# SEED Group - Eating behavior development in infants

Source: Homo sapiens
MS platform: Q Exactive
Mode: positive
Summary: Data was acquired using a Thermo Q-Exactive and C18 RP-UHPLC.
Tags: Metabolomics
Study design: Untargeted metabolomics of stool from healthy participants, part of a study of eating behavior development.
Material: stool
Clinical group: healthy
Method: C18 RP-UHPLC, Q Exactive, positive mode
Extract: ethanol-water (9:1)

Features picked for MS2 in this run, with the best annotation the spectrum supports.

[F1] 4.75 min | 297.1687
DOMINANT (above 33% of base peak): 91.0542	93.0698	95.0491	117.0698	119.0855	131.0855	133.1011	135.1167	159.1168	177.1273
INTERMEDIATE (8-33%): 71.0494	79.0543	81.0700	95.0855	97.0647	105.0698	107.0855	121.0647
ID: The ion is best explained as C16H25O5+.
Peak assignments: 71.0494 C4H7O+; 79.0543 C6H7+; 81.0700 C6H9+; 91.0542 C7H7+; 93.0698 C7H9+; 95.0491 C6H7O+; 95.0855 C7H11+; 97.0647 C6H9O+; 105.0698 C8H9+ (loss of C8H16O5); 107.0855 C8H11+ (loss of C8H14O5); 117.0698 C9H9+ (loss of C7H16O5); 119.0855 C9H11+ (loss of C7H14O5); 121.0647 C8H9O+ (loss of C8H16O4); 131.0855 C10H11+ (loss of C6H14O5); 135.1167 C10H15+ (loss of C6H10O5); 159.1168 C12H15+ (loss of C4H10O5); 177.1273 C12H17O+ (loss of C4H8O4)

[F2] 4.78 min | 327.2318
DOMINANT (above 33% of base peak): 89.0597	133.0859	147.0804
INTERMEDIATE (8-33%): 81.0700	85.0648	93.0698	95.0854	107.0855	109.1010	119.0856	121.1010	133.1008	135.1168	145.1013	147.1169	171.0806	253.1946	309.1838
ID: Composition C22H31O2+; not identified further.
Structure candidates for C22H30O2 [M+H]+, most likely first: C=C(C)C1CCC2C3CCC4=CC(=O)C=CC4(C)C3C(O)CC12C, p=0.16; CC=CC1(O)CCC2C3CCc4cc(OC)ccc4C3CCC21C, p=0.05; other, p=0.79
Peak assignments: 81.0700 C6H9+; 85.0648 C5H9O+; 93.0698 C7H9+; 95.0854 C7H11+; 107.0855 C8H11+; 109.1010 C8H13+; 119.0856 C9H11+; 121.1010 C9H13+; 135.1168 C10H15+ (loss of C12H16O2); 145.1013 C11H13+ (loss of C11H18O2); 147.0804 C10H11O+ (loss of C12H20O); 147.1169 C11H15+ (loss of C11H16O2); 171.0806 C12H11O+ (loss of C10H20O); 253.1946 C19H25+ (loss of C3H6O2)

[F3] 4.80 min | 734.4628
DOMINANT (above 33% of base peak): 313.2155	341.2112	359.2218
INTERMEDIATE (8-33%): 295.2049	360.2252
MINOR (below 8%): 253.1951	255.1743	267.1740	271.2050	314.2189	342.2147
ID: Not annotated.

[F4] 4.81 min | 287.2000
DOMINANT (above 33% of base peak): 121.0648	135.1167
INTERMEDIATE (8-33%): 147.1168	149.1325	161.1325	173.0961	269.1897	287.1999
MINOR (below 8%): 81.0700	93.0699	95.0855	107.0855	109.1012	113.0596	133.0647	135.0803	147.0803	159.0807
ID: Ion C19H27O2+, likely [M+H]+ of C19H26O2; structure open.
Structure candidates for C19H26O2 [M+H]+, most likely first: Boldenone, CC12C=CC(=O)C=C1CCC1C2CCC2(C)C(O)CCC12, p=0.12; CC12CCCC1C1CCC3=CC(=O)C=CC3(CO)C1CC2, p=0.06; CC12CCC3C(CCC4=CC(=O)C=CC43C)C1CC(O)C2, p=0.04; CC12C=CC(=O)C=C1CCC1C3CCCC3(CO)CCC12, p=0.04; other, p=0.74
Peak assignments: 81.0700 C6H9+; 93.0699 C7H9+ (loss of C12H18O2); 95.0855 C7H11+ (loss of C12H16O2); 107.0855 C8H11+ (loss of C11H16O2); 109.1012 C8H13+ (loss of C11H14O2); 113.0596 C6H9O2+ (loss of C13H18); 121.0648 C8H9O+ (loss of C11H18O); 133.0647 C9H9O+ (loss of C10H18O); 135.0803 C9H11O+ (loss of C10H16O); 135.1167 C10H15+ (loss of C9H12O2); 147.0803 C10H11O+ (loss of C9H16O); 147.1168 C11H15+ (loss of C8H12O2); 149.1325 C11H17+ (loss of C8H10O2); 159.0807 C11H11O+ (loss of C8H16O); 161.1325 C12H17+ (loss of C7H10O2); 173.0961 C12H13O+ (loss of C7H14O); 269.1897 C19H25O+ (loss of H2O); 287.1999 C19H27O2+ precursor

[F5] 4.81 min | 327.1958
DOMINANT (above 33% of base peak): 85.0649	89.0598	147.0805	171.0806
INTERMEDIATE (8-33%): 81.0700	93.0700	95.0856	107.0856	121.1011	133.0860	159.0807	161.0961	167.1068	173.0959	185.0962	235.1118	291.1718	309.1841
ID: Composition C21H27O3+; not identified further.
Peak assignments: 81.0700 C6H9+; 85.0649 C5H9O+; 93.0700 C7H9+; 95.0856 C7H11+; 107.0856 C8H11+; 121.1011 C9H13+; 147.0805 C10H11O+ (loss of C11H16O2); 159.0807 C11H11O+ (loss of C10H16O2); 161.0961 C11H13O+ (loss of C10H14O2); 167.1068 C10H15O2+ (loss of C11H12O); 171.0806 C12H11O+ (loss of C9H16O2); 173.0959 C12H13O+ (loss of C9H14O2); 185.0962 C13H13O+ (loss of C8H14O2); 309.1841 C21H25O2+ (loss of H2O)

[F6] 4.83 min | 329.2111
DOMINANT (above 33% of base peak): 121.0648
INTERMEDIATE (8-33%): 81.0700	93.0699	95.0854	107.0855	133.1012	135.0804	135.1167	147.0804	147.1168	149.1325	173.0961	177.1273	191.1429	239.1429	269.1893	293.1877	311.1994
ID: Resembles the [M+H]+ spectrum of Boldenone (CC12C=CC(=O)C=C1CCC1C2CCC2(C)C(O)CCC12, m/z 287.2006); the precursor differs by +C2H2O. Ion C21H29O3+, neutral C21H28O3. The formula is firmer than the structure.
Peak assignments: 81.0700 C6H9+; 93.0699 C7H9+; 95.0854 C7H11+; 107.0855 C8H11+; 121.0648 C8H9O+; 135.0804 C9H11O+ (loss of C12H18O2); 135.1167 C10H15+ (loss of C11H14O3); 147.0804 C10H11O+ (loss of C11H18O2); 147.1168 C11H15+ (loss of C10H14O3); 149.1325 C11H17+ (loss of C10H12O3); 173.0961 C12H13O+ (loss of C9H16O2); 177.1273 C12H17O+ (loss of C9H12O2); 191.1429 C13H19O+ (loss of C8H10O2); 269.1893 C19H25O+ (loss of C2H4O2); 311.1994 C21H27O2+ (loss of H2O)

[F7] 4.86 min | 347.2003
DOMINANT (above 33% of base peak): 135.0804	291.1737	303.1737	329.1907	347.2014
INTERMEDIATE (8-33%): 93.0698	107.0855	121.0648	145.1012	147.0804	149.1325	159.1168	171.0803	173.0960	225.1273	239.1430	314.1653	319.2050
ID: Tentative composition C24H27O2+.
Peak assignments: 93.0698 C7H9+; 107.0855 C8H11+; 121.0648 C8H9O+; 135.0804 C9H11O+; 145.1012 C11H13+; 147.0804 C10H11O+; 149.1325 C11H17+ (loss of C13H10O2); 159.1168 C12H15+ (loss of C12H12O2); 171.0803 C12H11O+ (loss of C12H16O); 173.0960 C12H13O+ (loss of C12H14O); 225.1273 C16H17O+ (loss of C8H10O); 239.1430 C17H19O+ (loss of C7H8O); 291.1737 C21H23O+ (loss of C3H4O); 303.1737 C22H23O+ (loss of C2H4O); 314.1653 C23H22O+•; 319.2050 C23H27O+ (loss of CO); 329.1907 C24H25O+ (loss of H2O); 347.2014 C24H27O2+ precursor

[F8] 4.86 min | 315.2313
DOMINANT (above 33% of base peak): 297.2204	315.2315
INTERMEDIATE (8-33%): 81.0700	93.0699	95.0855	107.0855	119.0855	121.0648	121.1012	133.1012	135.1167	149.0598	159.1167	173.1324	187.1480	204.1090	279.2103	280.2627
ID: Composition C21H31O2+; not identified further.
Structure candidates, most likely first: 5beta-dihydrodeoxycorticosterone, CC12CCC(=O)CC1CCC1C2CCC2(C)C(C(=O)CO)CCC12 as [M+H-H2O]+, p=0.30; 3alpha-Hydroxytibolone, C#CC1(O)CCC2C3C(C)CC4=C(CCC(O)C4)C3CCC21C as [M+H]+, p=0.09; 16-Dehydropregnenolone, CC(=O)C1=CCC2C3CC=C4CC(O)CCC4(C)C3CCC12C as [M+H]+, p=0.06; other, p=0.55
Peak assignments: 81.0700 C6H9+; 93.0699 C7H9+; 95.0855 C7H11+; 107.0855 C8H11+; 119.0855 C9H11+ (loss of C12H20O2); 121.0648 C8H9O+ (loss of C13H22O); 121.1012 C9H13+ (loss of C12H18O2); 135.1167 C10H15+ (loss of C11H16O2); 149.0598 C9H9O2+ (loss of C12H22); 159.1167 C12H15+ (loss of C9H16O2); 173.1324 C13H17+ (loss of C8H14O2); 187.1480 C14H19+ (loss of C7H12O2); 279.2103 C21H27+ (loss of 2 H2O); 297.2204 C21H29O+ (loss of H2O); 315.2315 C21H31O2+ precursor

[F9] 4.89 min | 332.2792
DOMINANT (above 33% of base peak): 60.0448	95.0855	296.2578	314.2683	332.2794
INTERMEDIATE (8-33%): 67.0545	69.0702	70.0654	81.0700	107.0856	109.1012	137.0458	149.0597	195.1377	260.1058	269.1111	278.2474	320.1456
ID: Ion C18H38NO4+, likely [M+H]+ of C18H37NO4; structure open.
Structure candidates for C18H37NO4 [M+H]+, most likely first: OCC(O)CCCCCCCCCCC1CCC(O)C(CO)N1, p=0.13; other, p=0.87
Peak assignments: 60.0448 C2H6NO+; 67.0545 C5H7+; 69.0702 C5H9+; 70.0654 C4H8N+; 81.0700 C6H9+; 95.0855 C7H11+; 107.0856 C8H11+; 109.1012 C8H13+; 278.2474 C18H32NO+ (loss of 3 H2O); 296.2578 C18H34NO2+ (loss of 2 H2O); 314.2683 C18H36NO3+ (loss of H2O); 332.2794 C18H38NO4+ precursor

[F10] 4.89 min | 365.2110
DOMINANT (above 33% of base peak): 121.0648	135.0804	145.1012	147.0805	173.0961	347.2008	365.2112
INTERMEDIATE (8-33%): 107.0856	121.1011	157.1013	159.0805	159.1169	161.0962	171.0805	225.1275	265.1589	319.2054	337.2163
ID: Composition C24H29O3+; not identified further.
Peak assignments: 107.0856 C8H11+; 121.0648 C8H9O+; 121.1011 C9H13+; 135.0804 C9H11O+; 145.1012 C11H13+; 147.0805 C10H11O+; 157.1013 C12H13+; 159.0805 C11H11O+; 159.1169 C12H15+; 161.0962 C11H13O+; 171.0805 C12H11O+ (loss of C12H18O2); 173.0961 C12H13O+ (loss of C12H16O2); 225.1275 C16H17O+ (loss of C8H12O2); 265.1589 C19H21O+ (loss of C5H8O2); 319.2054 C23H27O+ (loss of CH2O2); 337.2163 C23H29O2+ (loss of CO); 347.2008 C24H27O2+ (loss of H2O); 365.2112 C24H29O3+ precursor

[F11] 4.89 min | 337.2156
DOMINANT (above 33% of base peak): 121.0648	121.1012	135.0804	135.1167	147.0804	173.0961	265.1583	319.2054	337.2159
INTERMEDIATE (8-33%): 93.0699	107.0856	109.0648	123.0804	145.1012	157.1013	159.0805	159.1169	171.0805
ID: Composition C23H29O2+; not identified further.
Peak assignments: 93.0699 C7H9+; 107.0856 C8H11+; 109.0648 C7H9O+; 121.0648 C8H9O+; 121.1012 C9H13+; 123.0804 C8H11O+; 135.0804 C9H11O+; 135.1167 C10H15+; 145.1012 C11H13+ (loss of C12H16O2); 147.0804 C10H11O+ (loss of C13H18O); 157.1013 C12H13+ (loss of C11H16O2); 159.0805 C11H11O+ (loss of C12H18O); 159.1169 C12H15+ (loss of C11H14O2); 171.0805 C12H11O+ (loss of C11H18O); 173.0961 C12H13O+ (loss of C11H16O); 265.1583 C19H21O+ (loss of C4H8O); 319.2054 C23H27O+ (loss of H2O); 337.2159 C23H29O2+ precursor

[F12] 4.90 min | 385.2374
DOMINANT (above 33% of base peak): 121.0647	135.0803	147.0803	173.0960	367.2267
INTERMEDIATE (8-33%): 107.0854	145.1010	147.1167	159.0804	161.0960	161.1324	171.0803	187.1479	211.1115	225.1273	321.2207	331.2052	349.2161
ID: Level 3: related to the [M+H-H2O]+ ion of prednisolone, CC12C=CC(=O)C=C1CCC1C2C(O)CC2(C)C1CCC2(O)C(=O)CO, with +C3H6 (+42.0470 Da). Ion formula C24H33O4+. The formula is firmer than the structure.
Peak assignments: 107.0854 C8H11+; 121.0647 C8H9O+; 135.0803 C9H11O+; 145.1010 C11H13+; 147.0803 C10H11O+; 147.1167 C11H15+; 159.0804 C11H11O+; 161.0960 C11H13O+; 161.1324 C12H17+; 171.0803 C12H11O+; 173.0960 C12H13O+; 187.1479 C14H19+ (loss of C10H14O4); 211.1115 C15H15O+ (loss of C9H18O3); 225.1273 C16H17O+ (loss of C8H16O3); 321.2207 C23H29O+ (loss of CH2O2 + H2O); 331.2052 C24H27O+ (loss of 3 H2O); 349.2161 C24H29O2+ (loss of 2 H2O); 367.2267 C24H31O3+ (loss of H2O)

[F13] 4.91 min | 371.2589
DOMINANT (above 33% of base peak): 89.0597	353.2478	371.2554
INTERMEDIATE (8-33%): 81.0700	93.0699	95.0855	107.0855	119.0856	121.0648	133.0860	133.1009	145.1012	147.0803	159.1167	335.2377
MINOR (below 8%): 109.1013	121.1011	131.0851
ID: Unknown.

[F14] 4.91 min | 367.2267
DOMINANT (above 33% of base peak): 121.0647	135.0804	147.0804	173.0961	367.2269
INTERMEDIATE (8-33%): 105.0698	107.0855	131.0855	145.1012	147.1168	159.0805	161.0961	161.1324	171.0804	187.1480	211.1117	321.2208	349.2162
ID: Level 3: related to the [M+H]+ ion of 17alpha-Ethinylestradiol-3-methylether, C#CC1(O)CCC2C3CCc4cc(OC)ccc4C3CCC21C, with +C3H4O (+56.0262 Da). Likely C24H30O3, observed as [M+H]+. The link is tentative. May be an in-source fragment of F12.
Peak assignments: 105.0698 C8H9+; 107.0855 C8H11+; 121.0647 C8H9O+; 131.0855 C10H11+; 135.0804 C9H11O+; 145.1012 C11H13+; 147.0804 C10H11O+; 147.1168 C11H15+; 159.0805 C11H11O+; 161.0961 C11H13O+; 171.0804 C12H11O+ (loss of C12H20O2); 173.0961 C12H13O+ (loss of C12H18O2); 211.1117 C15H15O+ (loss of C9H16O2); 349.2162 C24H29O2+ (loss of H2O); 367.2269 C24H31O3+ precursor

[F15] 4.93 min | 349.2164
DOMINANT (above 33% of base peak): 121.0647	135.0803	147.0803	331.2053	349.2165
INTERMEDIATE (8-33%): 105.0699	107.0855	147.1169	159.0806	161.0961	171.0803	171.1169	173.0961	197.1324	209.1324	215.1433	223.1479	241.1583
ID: Composition C24H29O2+; not identified further. Possibly an in-source product of F12.
Peak assignments: 105.0699 C8H9+; 107.0855 C8H11+; 121.0647 C8H9O+; 135.0803 C9H11O+; 147.0803 C10H11O+; 147.1169 C11H15+; 159.0806 C11H11O+ (loss of C13H18O); 161.0961 C11H13O+ (loss of C13H16O); 171.0803 C12H11O+ (loss of C12H18O); 171.1169 C13H15+ (loss of C11H14O2); 173.0961 C12H13O+ (loss of C12H16O); 197.1324 C15H17+ (loss of C9H12O2); 209.1324 C16H17+ (loss of C8H12O2); 215.1433 C15H19O+ (loss of C9H10O); 223.1479 C17H19+ (loss of C7H10O2); 241.1583 C17H21O+ (loss of C7H8O); 331.2053 C24H27O+ (loss of H2O); 349.2165 C24H29O2+ precursor

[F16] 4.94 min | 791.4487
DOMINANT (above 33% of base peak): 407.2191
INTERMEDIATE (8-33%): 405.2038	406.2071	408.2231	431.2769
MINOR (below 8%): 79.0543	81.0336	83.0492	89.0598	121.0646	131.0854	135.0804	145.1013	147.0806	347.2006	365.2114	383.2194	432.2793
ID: Unassigned.

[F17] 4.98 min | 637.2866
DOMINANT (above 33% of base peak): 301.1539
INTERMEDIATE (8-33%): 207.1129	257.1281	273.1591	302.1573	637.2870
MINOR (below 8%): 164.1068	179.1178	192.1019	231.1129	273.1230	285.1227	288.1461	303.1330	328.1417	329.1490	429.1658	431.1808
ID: Unknown.

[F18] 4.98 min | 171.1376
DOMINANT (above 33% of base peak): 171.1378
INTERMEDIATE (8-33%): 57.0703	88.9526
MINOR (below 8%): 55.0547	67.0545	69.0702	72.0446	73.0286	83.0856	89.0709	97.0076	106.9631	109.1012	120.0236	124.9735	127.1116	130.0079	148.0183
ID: Composition C10H19O2+; not identified further. May be an in-source fragment.
Peak assignments: 55.0547 C4H7+ (loss of C6H12O2); 57.0703 C4H9+ (loss of C6H10O2); 67.0545 C5H7+ (loss of C5H12O2); 69.0702 C5H9+ (loss of C5H10O2); 73.0286 C3H5O2+ (loss of C7H14); 83.0856 C6H11+ (loss of C4H8O2); 109.1012 C8H13+ (loss of C2H6O2); 127.1116 C8H15O+ (loss of C2H4O); 171.1378 C10H19O2+ precursor

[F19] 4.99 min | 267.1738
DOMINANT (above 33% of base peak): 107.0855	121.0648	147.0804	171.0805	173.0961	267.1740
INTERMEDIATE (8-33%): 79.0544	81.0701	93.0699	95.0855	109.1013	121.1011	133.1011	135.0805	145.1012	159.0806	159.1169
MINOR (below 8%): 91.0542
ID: Composition C19H23O+; not identified further.
Peak assignments: 79.0544 C6H7+ (loss of C13H16O); 81.0701 C6H9+ (loss of C13H14O); 91.0542 C7H7+ (loss of C12H16O); 93.0699 C7H9+ (loss of C12H14O); 95.0855 C7H11+ (loss of C12H12O); 107.0855 C8H11+ (loss of C11H12O); 109.1013 C8H13+ (loss of C11H10O); 121.0648 C8H9O+ (loss of C11H14); 121.1011 C9H13+ (loss of C10H10O); 135.0805 C9H11O+ (loss of C10H12); 145.1012 C11H13+ (loss of C8H10O); 147.0804 C10H11O+ (loss of C9H12); 159.0806 C11H11O+ (loss of C8H12); 159.1169 C12H15+ (loss of C7H8O); 171.0805 C12H11O+ (loss of C7H12); 173.0961 C12H13O+ (loss of C7H10); 267.1740 C19H23O+ precursor

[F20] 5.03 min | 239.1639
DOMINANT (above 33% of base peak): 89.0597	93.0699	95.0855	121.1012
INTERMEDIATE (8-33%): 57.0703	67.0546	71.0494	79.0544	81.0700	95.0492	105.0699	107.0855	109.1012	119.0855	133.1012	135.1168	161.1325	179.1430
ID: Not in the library, but it fragments like FA 18:3;O offset by -56.0626 = -C4H8. That gives C14H22O3 ([M+H]+). Treat the relationship as a lead only.
Peak assignments: 57.0703 C4H9+ (loss of C10H14O3); 67.0546 C5H7+ (loss of C9H16O3); 71.0494 C4H7O+ (loss of C10H16O2); 79.0544 C6H7+ (loss of C8H16O3); 81.0700 C6H9+ (loss of C8H14O3); 93.0699 C7H9+ (loss of C7H14O3); 95.0492 C6H7O+ (loss of C8H16O2); 95.0855 C7H11+ (loss of C7H12O3); 105.0699 C8H9+ (loss of C6H14O3); 107.0855 C8H11+ (loss of C6H12O3); 109.1012 C8H13+ (loss of C6H10O3); 119.0855 C9H11+ (loss of C5H12O3); 121.1012 C9H13+ (loss of C5H10O3); 135.1168 C10H15+ (loss of C4H8O3); 161.1325 C12H17+ (loss of C2H6O3); 179.1430 C12H19O+ (loss of C2H4O2)

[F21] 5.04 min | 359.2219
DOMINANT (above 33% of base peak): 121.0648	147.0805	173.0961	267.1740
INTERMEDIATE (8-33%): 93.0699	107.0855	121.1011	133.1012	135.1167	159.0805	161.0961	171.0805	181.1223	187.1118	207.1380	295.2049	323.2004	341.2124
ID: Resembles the [M+H-H2O]+ spectrum of prednisolone (CC12C=CC(=O)C=C1CCC1C2C(O)CC2(C)C1CCC2(O)C(=O)CO, m/z 343.1904); the precursor differs by +CH4. Ion formula C22H31O4+. The scaffold is a hypothesis.
Peak assignments: 93.0699 C7H9+; 107.0855 C8H11+; 121.0648 C8H9O+; 121.1011 C9H13+; 135.1167 C10H15+; 147.0805 C10H11O+; 159.0805 C11H11O+; 161.0961 C11H13O+ (loss of C11H18O3); 171.0805 C12H11O+ (loss of C10H20O3); 173.0961 C12H13O+ (loss of C10H18O3); 187.1118 C13H15O+ (loss of C9H16O3); 267.1740 C19H23O+ (loss of C3H8O3); 295.2049 C21H27O+ (loss of CH2O2 + H2O); 323.2004 C22H27O2+ (loss of 2 H2O); 341.2124 C22H29O3+ (loss of H2O)

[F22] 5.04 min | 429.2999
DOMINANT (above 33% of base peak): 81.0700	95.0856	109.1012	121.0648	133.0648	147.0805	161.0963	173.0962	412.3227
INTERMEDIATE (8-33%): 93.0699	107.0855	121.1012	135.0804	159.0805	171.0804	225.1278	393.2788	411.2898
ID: Composition C27H41O4+; not identified further. Class: Steroids and steroid derivatives.
Peak assignments: 81.0700 C6H9+; 93.0699 C7H9+; 95.0856 C7H11+; 107.0855 C8H11+; 109.1012 C8H13+; 121.0648 C8H9O+; 121.1012 C9H13+; 133.0648 C9H9O+; 135.0804 C9H11O+; 147.0805 C10H11O+; 159.0805 C11H11O+; 161.0963 C11H13O+; 171.0804 C12H11O+; 173.0962 C12H13O+; 225.1278 C16H17O+; 393.2788 C27H37O2+ (loss of 2 H2O); 411.2898 C27H39O3+ (loss of H2O)

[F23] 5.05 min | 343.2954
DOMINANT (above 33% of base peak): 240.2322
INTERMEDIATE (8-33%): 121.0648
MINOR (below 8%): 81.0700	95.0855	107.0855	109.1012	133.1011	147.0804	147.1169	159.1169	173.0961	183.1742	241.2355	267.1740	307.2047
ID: Composition C19H39N2O3+; not identified further.
Peak assignments: 121.0648 C8H9O+; 147.0804 C10H11O+ (loss of C9H28N2O2); 240.2322 C15H30NO+ (loss of C4H9NO2)

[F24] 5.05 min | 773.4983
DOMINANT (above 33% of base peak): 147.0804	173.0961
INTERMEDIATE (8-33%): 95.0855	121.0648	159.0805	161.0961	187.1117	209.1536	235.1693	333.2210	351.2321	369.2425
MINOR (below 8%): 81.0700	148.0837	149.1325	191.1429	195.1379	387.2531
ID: Composition C48H69O8+; not identified further.
Structure candidates for C24H34O4 [2M+H]+, most likely first: 7alpha-Hydroxy-3-oxochola-1,4-dien-24-oic Acid, CC(CCC(=O)O)C1CCC2C3C(O)CC4=CC(=O)C=CC4(C)C3CCC12C, p=0.30; CC12C=CC(=O)C=C1CCC1C2CCC2(C)C(C(CO)CCC(=O)O)CCC12, p=0.04; other, p=0.66
Peak assignments: 81.0700 C6H9+; 95.0855 C7H11+; 121.0648 C8H9O+; 147.0804 C10H11O+; 149.1325 C11H17+; 159.0805 C11H11O+; 161.0961 C11H13O+; 173.0961 C12H13O+; 187.1117 C13H15O+; 191.1429 C13H19O+; 195.1379 C12H19O2+; 209.1536 C13H21O2+; 235.1693 C15H23O2+; 333.2210 C24H29O+; 351.2321 C24H31O2+; 369.2425 C24H33O3+; 387.2531 C24H35O4+

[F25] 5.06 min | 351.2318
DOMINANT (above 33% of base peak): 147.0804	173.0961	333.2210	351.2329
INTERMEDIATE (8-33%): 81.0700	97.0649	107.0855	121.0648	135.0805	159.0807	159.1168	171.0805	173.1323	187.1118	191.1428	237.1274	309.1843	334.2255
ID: Composition C24H31O2+; not identified further. May be an in-source fragment. Possibly an in-source product of F24.
Peak assignments: 81.0700 C6H9+; 97.0649 C6H9O+; 107.0855 C8H11+; 121.0648 C8H9O+; 135.0805 C9H11O+; 147.0804 C10H11O+; 159.0807 C11H11O+ (loss of C13H20O); 159.1168 C12H15+ (loss of C12H16O2); 171.0805 C12H11O+ (loss of C12H20O); 173.0961 C12H13O+ (loss of C12H18O); 173.1323 C13H17+ (loss of C11H14O2); 187.1118 C13H15O+ (loss of C11H16O); 191.1428 C13H19O+ (loss of C11H12O); 237.1274 C17H17O+ (loss of C7H14O); 309.1843 C21H25O2+ (loss of C3H6); 333.2210 C24H29O+ (loss of H2O); 351.2329 C24H31O2+ precursor

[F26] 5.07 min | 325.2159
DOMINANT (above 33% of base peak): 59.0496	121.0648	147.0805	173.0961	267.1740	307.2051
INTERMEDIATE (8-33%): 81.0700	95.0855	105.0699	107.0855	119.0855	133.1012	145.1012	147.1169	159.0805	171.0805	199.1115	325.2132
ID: Composition C22H29O2+; not identified further.
Peak assignments: 59.0496 C3H7O+; 81.0700 C6H9+; 95.0855 C7H11+; 105.0699 C8H9+; 107.0855 C8H11+; 119.0855 C9H11+; 121.0648 C8H9O+; 145.1012 C11H13+ (loss of C11H16O2); 147.0805 C10H11O+ (loss of C12H18O); 147.1169 C11H15+ (loss of C11H14O2); 159.0805 C11H11O+ (loss of C11H18O); 171.0805 C12H11O+ (loss of C10H18O); 173.0961 C12H13O+ (loss of C10H16O); 199.1115 C14H15O+ (loss of C8H14O); 267.1740 C19H23O+ (loss of C3H6O); 307.2051 C22H27O+ (loss of H2O); 325.2132 C22H29O2+ precursor

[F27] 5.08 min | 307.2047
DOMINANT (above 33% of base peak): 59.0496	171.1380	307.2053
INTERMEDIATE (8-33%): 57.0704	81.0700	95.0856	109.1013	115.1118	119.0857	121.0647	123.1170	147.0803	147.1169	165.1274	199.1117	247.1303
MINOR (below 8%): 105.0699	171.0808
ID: Composition C22H27O+; not identified further. This ion alone may not settle the call.
Peak assignments: 57.0704 C4H9+; 59.0496 C3H7O+; 81.0700 C6H9+; 95.0856 C7H11+; 105.0699 C8H9+; 109.1013 C8H13+ (loss of C14H14O); 115.1118 C7H15O+ (loss of C15H12); 119.0857 C9H11+ (loss of C13H16O); 121.0647 C8H9O+ (loss of C14H18); 123.1170 C9H15+ (loss of C13H12O); 147.0803 C10H11O+ (loss of C12H16); 147.1169 C11H15+ (loss of C11H12O); 165.1274 C11H17O+ (loss of C11H10); 171.0808 C12H11O+ (loss of C10H16); 199.1117 C14H15O+ (loss of C8H12); 307.2053 C22H27O+ precursor

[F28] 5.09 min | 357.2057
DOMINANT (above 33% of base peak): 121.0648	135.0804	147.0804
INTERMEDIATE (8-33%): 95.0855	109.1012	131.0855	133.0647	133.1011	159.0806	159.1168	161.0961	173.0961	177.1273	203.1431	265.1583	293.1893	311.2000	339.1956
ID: Composition C22H29O4+; not identified further.
Peak assignments: 95.0855 C7H11+; 109.1012 C8H13+; 121.0648 C8H9O+; 131.0855 C10H11+; 133.0647 C9H9O+; 135.0804 C9H11O+; 147.0804 C10H11O+; 159.0806 C11H11O+ (loss of C11H18O3); 159.1168 C12H15+ (loss of C10H14O4); 161.0961 C11H13O+ (loss of C11H16O3); 173.0961 C12H13O+ (loss of C10H16O3); 177.1273 C12H17O+ (loss of C10H12O3); 203.1431 C14H19O+ (loss of C8H10O3); 265.1583 C19H21O+ (loss of C3H8O3); 293.1893 C21H25O+ (loss of CH2O2 + H2O); 311.2000 C21H27O2+ (loss of CH2O2); 339.1956 C22H27O3+ (loss of H2O)

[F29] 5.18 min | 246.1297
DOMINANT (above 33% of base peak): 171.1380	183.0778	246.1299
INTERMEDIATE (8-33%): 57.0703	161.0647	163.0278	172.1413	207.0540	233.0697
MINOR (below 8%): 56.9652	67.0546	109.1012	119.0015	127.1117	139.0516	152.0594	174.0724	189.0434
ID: Not annotated.
